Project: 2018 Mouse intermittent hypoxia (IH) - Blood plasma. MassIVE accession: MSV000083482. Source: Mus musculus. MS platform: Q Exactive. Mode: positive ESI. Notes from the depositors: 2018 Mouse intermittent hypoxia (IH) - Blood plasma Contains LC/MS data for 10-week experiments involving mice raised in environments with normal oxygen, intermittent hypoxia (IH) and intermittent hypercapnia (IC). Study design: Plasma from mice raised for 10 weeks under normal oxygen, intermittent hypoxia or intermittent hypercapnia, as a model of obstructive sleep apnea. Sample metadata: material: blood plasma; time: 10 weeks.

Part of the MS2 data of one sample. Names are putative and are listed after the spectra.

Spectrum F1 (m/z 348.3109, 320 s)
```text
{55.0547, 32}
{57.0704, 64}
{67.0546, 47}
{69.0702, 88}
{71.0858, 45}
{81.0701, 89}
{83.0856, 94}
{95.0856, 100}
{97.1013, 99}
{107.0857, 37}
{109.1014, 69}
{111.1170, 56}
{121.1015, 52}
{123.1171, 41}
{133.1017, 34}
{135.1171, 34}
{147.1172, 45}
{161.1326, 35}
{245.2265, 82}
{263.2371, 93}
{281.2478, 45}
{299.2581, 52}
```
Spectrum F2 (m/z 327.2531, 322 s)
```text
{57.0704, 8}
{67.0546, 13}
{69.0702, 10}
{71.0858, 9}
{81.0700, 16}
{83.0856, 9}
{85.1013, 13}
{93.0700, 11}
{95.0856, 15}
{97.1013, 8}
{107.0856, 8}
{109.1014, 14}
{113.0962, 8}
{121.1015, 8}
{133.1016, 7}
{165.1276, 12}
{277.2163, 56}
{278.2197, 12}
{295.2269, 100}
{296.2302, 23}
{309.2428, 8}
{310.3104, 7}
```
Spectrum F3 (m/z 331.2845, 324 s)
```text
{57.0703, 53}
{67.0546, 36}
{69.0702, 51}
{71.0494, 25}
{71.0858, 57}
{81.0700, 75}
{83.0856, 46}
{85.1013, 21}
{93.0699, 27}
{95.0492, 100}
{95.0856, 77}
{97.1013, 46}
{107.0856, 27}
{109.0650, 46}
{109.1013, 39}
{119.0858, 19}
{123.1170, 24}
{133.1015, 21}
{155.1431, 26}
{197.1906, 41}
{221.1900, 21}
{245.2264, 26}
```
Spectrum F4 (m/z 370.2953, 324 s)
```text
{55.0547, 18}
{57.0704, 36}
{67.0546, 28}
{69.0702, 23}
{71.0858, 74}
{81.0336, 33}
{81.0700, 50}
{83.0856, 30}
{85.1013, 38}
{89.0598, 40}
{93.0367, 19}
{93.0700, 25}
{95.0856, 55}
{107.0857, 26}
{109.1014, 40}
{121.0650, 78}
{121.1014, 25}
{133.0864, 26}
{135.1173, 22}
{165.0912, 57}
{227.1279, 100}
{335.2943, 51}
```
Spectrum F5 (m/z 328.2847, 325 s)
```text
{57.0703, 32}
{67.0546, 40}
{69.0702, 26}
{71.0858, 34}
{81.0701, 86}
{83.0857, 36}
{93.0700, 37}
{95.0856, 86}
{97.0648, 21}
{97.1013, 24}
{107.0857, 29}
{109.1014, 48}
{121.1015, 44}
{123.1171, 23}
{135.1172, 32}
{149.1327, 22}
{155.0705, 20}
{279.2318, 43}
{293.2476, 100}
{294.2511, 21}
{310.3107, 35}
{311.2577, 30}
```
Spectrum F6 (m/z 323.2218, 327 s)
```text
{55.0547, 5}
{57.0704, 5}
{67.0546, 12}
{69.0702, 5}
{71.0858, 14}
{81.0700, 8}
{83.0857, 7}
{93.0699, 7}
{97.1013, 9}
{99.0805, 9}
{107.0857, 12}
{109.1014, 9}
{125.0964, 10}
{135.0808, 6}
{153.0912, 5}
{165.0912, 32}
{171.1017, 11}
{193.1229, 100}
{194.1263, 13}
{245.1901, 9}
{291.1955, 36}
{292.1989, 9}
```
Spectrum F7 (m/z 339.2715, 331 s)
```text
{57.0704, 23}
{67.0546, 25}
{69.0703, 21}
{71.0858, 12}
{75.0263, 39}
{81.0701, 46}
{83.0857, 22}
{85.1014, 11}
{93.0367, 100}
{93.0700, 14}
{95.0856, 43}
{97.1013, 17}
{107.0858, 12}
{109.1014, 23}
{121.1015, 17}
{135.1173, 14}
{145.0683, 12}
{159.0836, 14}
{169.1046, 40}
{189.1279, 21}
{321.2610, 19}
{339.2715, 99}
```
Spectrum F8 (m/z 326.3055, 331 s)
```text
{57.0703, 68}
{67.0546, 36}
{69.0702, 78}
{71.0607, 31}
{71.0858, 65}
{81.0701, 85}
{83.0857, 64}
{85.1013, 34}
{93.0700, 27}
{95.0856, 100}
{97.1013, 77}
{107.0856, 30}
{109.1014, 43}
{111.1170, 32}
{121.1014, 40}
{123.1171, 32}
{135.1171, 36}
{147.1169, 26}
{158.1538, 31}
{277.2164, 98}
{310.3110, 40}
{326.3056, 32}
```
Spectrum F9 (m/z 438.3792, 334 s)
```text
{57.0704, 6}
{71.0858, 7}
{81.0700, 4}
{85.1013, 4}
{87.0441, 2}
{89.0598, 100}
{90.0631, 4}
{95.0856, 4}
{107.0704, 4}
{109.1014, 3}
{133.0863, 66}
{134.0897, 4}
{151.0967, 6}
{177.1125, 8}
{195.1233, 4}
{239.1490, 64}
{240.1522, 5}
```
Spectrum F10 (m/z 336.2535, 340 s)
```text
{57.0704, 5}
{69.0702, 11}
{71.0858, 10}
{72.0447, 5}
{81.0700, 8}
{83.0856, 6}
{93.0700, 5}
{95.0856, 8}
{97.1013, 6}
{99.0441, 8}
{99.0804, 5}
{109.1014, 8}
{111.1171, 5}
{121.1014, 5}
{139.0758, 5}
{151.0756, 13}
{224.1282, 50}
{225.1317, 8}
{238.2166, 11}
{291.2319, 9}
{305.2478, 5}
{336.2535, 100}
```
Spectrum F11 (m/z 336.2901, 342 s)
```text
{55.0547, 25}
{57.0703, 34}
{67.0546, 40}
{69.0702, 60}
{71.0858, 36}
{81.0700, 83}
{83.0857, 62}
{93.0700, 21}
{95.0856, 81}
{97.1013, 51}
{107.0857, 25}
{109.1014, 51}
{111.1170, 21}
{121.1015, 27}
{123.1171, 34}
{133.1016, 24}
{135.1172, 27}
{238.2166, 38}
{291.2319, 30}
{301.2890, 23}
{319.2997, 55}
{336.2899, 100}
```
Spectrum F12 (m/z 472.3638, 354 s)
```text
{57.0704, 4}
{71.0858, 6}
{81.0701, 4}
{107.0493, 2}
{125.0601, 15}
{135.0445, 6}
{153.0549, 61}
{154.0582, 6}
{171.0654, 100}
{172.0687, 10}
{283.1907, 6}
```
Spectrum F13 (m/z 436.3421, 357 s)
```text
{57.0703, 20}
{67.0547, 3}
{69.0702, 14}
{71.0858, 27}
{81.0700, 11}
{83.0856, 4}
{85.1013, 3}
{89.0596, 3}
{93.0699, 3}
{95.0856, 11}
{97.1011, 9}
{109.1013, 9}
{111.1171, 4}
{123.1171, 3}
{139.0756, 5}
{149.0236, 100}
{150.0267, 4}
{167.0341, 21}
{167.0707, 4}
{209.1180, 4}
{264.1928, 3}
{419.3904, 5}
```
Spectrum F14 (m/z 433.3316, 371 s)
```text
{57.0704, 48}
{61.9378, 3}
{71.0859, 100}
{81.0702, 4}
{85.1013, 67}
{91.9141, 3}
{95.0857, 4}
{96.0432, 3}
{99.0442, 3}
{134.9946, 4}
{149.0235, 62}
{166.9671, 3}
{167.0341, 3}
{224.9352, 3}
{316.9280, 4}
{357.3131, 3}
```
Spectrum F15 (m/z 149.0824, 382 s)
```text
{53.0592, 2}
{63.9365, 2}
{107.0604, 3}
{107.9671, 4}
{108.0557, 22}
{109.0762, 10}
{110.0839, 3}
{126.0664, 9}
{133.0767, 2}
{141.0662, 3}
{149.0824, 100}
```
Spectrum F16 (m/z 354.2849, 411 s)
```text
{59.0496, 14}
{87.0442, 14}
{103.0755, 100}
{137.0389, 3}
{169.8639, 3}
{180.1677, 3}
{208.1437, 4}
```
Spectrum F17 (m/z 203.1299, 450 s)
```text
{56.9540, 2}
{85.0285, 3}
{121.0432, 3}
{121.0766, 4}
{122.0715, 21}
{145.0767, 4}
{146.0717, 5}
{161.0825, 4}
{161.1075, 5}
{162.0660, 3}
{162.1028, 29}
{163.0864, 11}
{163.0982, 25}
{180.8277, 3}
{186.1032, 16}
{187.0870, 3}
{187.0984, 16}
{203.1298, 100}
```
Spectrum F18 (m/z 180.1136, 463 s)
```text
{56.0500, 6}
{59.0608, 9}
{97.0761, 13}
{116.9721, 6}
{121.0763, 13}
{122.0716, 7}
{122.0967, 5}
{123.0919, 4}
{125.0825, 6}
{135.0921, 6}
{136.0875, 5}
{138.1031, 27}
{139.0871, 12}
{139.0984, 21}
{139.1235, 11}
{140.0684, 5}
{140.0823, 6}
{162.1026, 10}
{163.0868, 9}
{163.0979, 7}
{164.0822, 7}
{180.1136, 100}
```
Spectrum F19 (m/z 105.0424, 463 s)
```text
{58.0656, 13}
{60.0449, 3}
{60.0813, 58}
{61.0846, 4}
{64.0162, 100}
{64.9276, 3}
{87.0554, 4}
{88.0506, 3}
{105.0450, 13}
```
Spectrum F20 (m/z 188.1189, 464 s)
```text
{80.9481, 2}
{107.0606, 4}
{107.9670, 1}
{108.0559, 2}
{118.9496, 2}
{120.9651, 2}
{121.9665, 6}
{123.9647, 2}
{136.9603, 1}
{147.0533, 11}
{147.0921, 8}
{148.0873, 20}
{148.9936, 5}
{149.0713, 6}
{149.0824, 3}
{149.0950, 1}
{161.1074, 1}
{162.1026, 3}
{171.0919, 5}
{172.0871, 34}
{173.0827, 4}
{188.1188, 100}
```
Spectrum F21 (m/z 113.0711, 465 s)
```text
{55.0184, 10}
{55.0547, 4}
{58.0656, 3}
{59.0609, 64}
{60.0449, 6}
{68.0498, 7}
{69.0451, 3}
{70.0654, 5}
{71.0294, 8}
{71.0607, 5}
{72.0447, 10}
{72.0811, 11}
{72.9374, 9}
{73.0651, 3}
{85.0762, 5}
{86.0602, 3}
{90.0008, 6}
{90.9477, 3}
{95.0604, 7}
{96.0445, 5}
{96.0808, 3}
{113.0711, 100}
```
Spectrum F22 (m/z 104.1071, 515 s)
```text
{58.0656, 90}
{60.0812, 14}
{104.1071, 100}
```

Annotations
F1 (348.3109): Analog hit: Neodihydroprotolichesterinic acid | CC1C(=O)OC(CCCCCCCCCC(C)(C)C)C1C(=O)O | [M+NH4]+ | delta +4.0313 | +H4. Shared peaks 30, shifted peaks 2. Formula C19H38O4, [M+NH4]+. The link is tentative.
Peak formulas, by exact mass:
55.0547: C4H7+
57.0704: C4H9+
67.0546: C5H7+
69.0702: C5H9+
71.0858: C5H11+
81.0701: C6H9+
83.0856: C6H11+
95.0856: C7H11+
97.1013: C7H13+
107.0857: C8H11+
109.1014: C8H13+
111.1170: C8H15+
121.1015: C9H13+
123.1171: C9H15+
133.1017: C10H13+
135.1171: C10H15+
147.1172: C11H15+
161.1326: C12H17+
245.2265: C18H29+
263.2371: C18H31O+
281.2478: C18H33O2+
F2 (327.2531): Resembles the [M+H-H2O]+ spectrum of FA 18:1;O methyl ester (m/z 295.2632); the precursor differs by +O2. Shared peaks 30, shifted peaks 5. That gives C19H35O4+. The link is tentative.
Peak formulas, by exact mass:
57.0704: C4H9+
67.0546: C5H7+
69.0702: C5H9+
71.0858: C5H11+
81.0700: C6H9+
83.0856: C6H11+
85.1013: C6H13+
93.0700: C7H9+
95.0856: C7H11+
97.1013: C7H13+
107.0856: C8H11+
109.1014: C8H13+
121.1015: C9H13+
133.1016: C10H13+
165.1276: C11H17O+
277.2163: C18H29O2+
295.2269: C18H31O3+
F3 (331.2845): Likely formula C19H38O4 ([M+H]+, ion C19H39O4+).
Peak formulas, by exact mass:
57.0703: C4H9+
67.0546: C5H7+
69.0702: C5H9+
71.0494: C4H7O+
71.0858: C5H11+
81.0700: C6H9+
83.0856: C6H11+
85.1013: C6H13+
93.0699: C7H9+
95.0492: C6H7O+
95.0856: C7H11+
97.1013: C7H13+
107.0856: C8H11+
109.0650: C7H9O+
109.1013: C8H13+
119.0858: C9H11+
123.1170: C9H15+
133.1015: C10H13+
155.1431: C10H19O+
197.1906: C13H25O+
245.2264: C18H29+
F4 (370.2953): Likely formula C21H36O4 ([M+NH4]+, ion C21H40NO4+).
Peak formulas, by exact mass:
55.0547: C4H7+
57.0704: C4H9+
67.0546: C5H7+
69.0702: C5H9+
71.0858: C5H11+
81.0336: C5H5O+
81.0700: C6H9+
83.0856: C6H11+
85.1013: C6H13+
93.0700: C7H9+
95.0856: C7H11+
107.0857: C8H11+
109.1014: C8H13+
121.0650: C8H9O+
121.1014: C9H13+
135.1173: C10H15+
165.0912: C10H13O2+
227.1279: C12H19O4+
F5 (328.2847): Likely formula C19H34O3 ([M+NH4]+, ion C19H38NO3+).
Peak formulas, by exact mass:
57.0703: C4H9+
67.0546: C5H7+
69.0702: C5H9+
71.0858: C5H11+
81.0701: C6H9+
83.0857: C6H11+
93.0700: C7H9+
95.0856: C7H11+
97.0648: C6H9O+
97.1013: C7H13+
107.0857: C8H11+
109.1014: C8H13+
121.1015: C9H13+
123.1171: C9H15+
135.1172: C10H15+
149.1327: C11H17+
155.0705: C8H11O3+
279.2318: C18H31O2+
293.2476: C19H33O2+
311.2577: C19H35O3+
F6 (323.2218): Likely formula C19H30O4 ([M+H]+, ion C19H31O4+).
Peak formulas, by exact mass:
55.0547: C4H7+
57.0704: C4H9+
67.0546: C5H7+
69.0702: C5H9+
71.0858: C5H11+
81.0700: C6H9+
83.0857: C6H11+
93.0699: C7H9+
97.1013: C7H13+
99.0805: C6H11O+
107.0857: C8H11+
109.1014: C8H13+
125.0964: C8H13O+
135.0808: C9H11O+
153.0912: C9H13O2+
165.0912: C10H13O2+
171.1017: C9H15O3+
193.1229: C12H17O2+
245.1901: C17H25O+
291.1955: C18H27O3+
F7 (339.2715): Precursor ion composition C21H39OS+; no structure assigned.
Peak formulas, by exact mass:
57.0704: C4H9+
67.0546: C5H7+
69.0703: C5H9+
71.0858: C5H11+
75.0263: C3H7S+
81.0701: C6H9+
83.0857: C6H11+
85.1014: C6H13+
93.0367: C3H9OS+
93.0700: C7H9+
95.0856: C7H11+
97.1013: C7H13+
107.0858: C8H11+
109.1014: C8H13+
121.1015: C9H13+
135.1173: C10H15+
145.0683: C7H13OS+
159.0836: C8H15OS+
169.1046: C10H17S+
321.2610: C21H37S+
339.2715: C21H39OS+ precursor
F8 (326.3055): Composition C20H40NO2+; not identified further.
Peak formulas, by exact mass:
57.0703: C4H9+
67.0546: C5H7+
69.0702: C5H9+
71.0858: C5H11+
81.0701: C6H9+
83.0857: C6H11+
85.1013: C6H13+
93.0700: C7H9+
95.0856: C7H11+
97.1013: C7H13+
107.0856: C8H11+
109.1014: C8H13+
111.1170: C8H15+
121.1014: C9H13+
123.1171: C9H15+
135.1171: C10H15+
147.1169: C11H15+
158.1538: C9H20NO+
326.3056: C20H40NO2+ precursor
F9 (438.3792): Likely formula C23H48O6 ([M+NH4]+, ion C23H52NO6+). Likely class: Organooxygen compounds.
Peak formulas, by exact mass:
57.0704: C4H9+
71.0858: C5H11+
85.1013: C6H13+
95.0856: C7H11+
151.0967: C6H15O4+
195.1233: C8H19O5+
239.1490: C10H23O6+
Candidates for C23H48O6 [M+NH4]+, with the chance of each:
2-[2-[2-[2-(2-tridecoxyethoxy)ethoxy]ethoxy]ethoxy]ethanol, CCCCCCCCCCCCCOCCOCCOCCOCCOCCO 0.22
CCCCCCCCCCCC(C)OCCOCCOCCOCCOCCO (in silico) 0.05
other 0.73
F10 (336.2535): Ion formula probably C20H34NO3+.
Peak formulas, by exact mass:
57.0704: C4H9+
69.0702: C5H9+
71.0858: C5H11+
72.0447: C3H6NO+
81.0700: C6H9+
83.0856: C6H11+
93.0700: C7H9+
95.0856: C7H11+
97.1013: C7H13+
99.0441: C5H7O2+
99.0804: C6H11O+
109.1014: C8H13+
111.1171: C8H15+
121.1014: C9H13+
139.0758: C8H11O2+
151.0756: C9H11O2+
224.1282: C12H18NO3+
238.2166: C15H28NO+
291.2319: C19H31O2+
336.2535: C20H34NO3+ precursor
F11 (336.2901): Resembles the [M+H-H2O]+ spectrum of FA 20:2;O (m/z 307.2632); the precursor differs by +CH3N. (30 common, 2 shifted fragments) That gives C21H38NO2+. Treat the relationship as a lead only.
Peak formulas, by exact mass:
55.0547: C4H7+
57.0703: C4H9+
67.0546: C5H7+
69.0702: C5H9+
71.0858: C5H11+
81.0700: C6H9+
83.0857: C6H11+
93.0700: C7H9+
95.0856: C7H11+
97.1013: C7H13+
107.0857: C8H11+
109.1014: C8H13+
121.1015: C9H13+
123.1171: C9H15+
133.1016: C10H13+
135.1172: C10H15+
336.2899: C21H38NO2+ precursor
F12 (472.3638): Likely formula C26H46O6 ([M+NH4]+, ion C26H50NO6+).
Peak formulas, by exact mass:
57.0704: C4H9+
71.0858: C5H11+
81.0701: C6H9+
125.0601: C7H9O2+
135.0445: C8H7O2+
153.0549: C8H9O3+
171.0654: C8H11O4+
283.1907: C16H27O4+
F13 (436.3421): Composition C26H46NO4+; not identified further.
Peak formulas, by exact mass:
57.0703: C4H9+
69.0702: C5H9+
71.0858: C5H11+
81.0700: C6H9+
83.0856: C6H11+
95.0856: C7H11+
97.1011: C7H13+
109.1013: C8H13+
139.0756: C8H11O2+
149.0236: C8H5O3+
167.0341: C8H7O4+
209.1180: C12H17O3+
F14 (433.3316): Composition C27H45O4+; not identified further. Likely class: Benzene and substituted derivatives.
Peak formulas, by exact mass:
57.0704: C4H9+
71.0859: C5H11+
85.1013: C6H13+
149.0235: C8H5O3+
F15 (149.0824): Composition C7H9N4+; not identified further.
Peak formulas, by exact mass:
107.0604: C6H7N2+
108.0557: C5H6N3+
109.0762: C6H9N2+
149.0824: C7H9N4+ precursor
F16 (354.2849): Likely formula C17H36O6 ([M+NH4]+, ion C17H40NO6+).
Peak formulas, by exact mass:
59.0496: C3H7O+
87.0442: C4H7O2+
103.0755: C5H11O2+
Candidates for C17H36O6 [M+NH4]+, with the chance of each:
CCCCOCCOCCOCOCCOCCOCCCC 0.40
other 0.60
F17 (203.1299): Ion formula probably C11H15N4+. This ion alone may not settle the call.
Peak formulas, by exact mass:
121.0766: C7H9N2+
122.0715: C6H8N3+
145.0767: C9H9N2+
146.0717: C8H8N3+
161.0825: C8H9N4+
161.1075: C10H13N2+
162.1028: C9H12N3+
163.0982: C8H11N4+
186.1032: C11H12N3+
187.0984: C10H11N4+
203.1298: C11H15N4+ precursor
F18 (180.1136): Composition C9H14N3O+; not identified further.
Peak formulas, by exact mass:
56.0500: C3H6N+
59.0608: C2H7N2+
97.0761: C5H9N2+
121.0763: C7H9N2+
122.0716: C6H8N3+
122.0967: C8H12N+
123.0919: C7H11N2+
135.0921: C8H11N2+
136.0875: C7H10N3+
138.1031: C7H12N3+
139.0871: C7H11N2O+
140.0823: C6H10N3O+
162.1026: C9H12N3+
163.0868: C9H11N2O+
164.0822: C8H10N3O+
180.1136: C9H14N3O+ precursor
F19 (105.0424): Composition C4H6N2Na+; not identified further. This ion alone may not settle the call.
Peak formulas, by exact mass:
64.0162: C2H3NNa+
F20 (188.1189): Composition C11H14N3+; not identified further. May be an in-source fragment.
Peak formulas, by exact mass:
107.0606: C6H7N2+
108.0559: C5H6N3+
147.0921: C9H11N2+
148.0873: C8H10N3+
162.1026: C9H12N3+
171.0919: C11H11N2+
172.0871: C10H10N3+
188.1188: C11H14N3+ precursor
F21 (113.0711): Likely formula C5H8N2O ([M+H]+, ion C5H9N2O+).
Peak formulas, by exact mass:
55.0184: C3H3O+
55.0547: C4H7+
58.0656: C3H8N+
59.0609: C2H7N2+
60.0449: C2H6NO+
68.0498: C4H6N+
69.0451: C3H5N2+
70.0654: C4H8N+
71.0607: C3H7N2+
72.0447: C3H6NO+
73.0651: C4H9O+
85.0762: C4H9N2+
95.0604: C5H7N2+
96.0445: C5H6NO+
113.0711: C5H9N2O+ precursor
Candidates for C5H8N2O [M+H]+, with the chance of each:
2-methyl-4,5-dihydro-1H-pyrimidin-6-one, CC1=NCCC(=O)N1 0.18
N-(1-aminoethylidene)prop-2-enamide, C=CC(=O)N=C(C)N 0.04
6-Methyl-2,3,4,5-tetrahydropyridazin-3-one, CC1=NNC(=O)CC1 0.04
other 0.74
F22 (104.1071): Composition C5H14NO+; not identified further. Likely class: Organonitrogen compounds.
Peak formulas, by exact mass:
58.0656: C3H8N+
60.0812: C3H10N+
104.1071: C5H14NO+ precursor
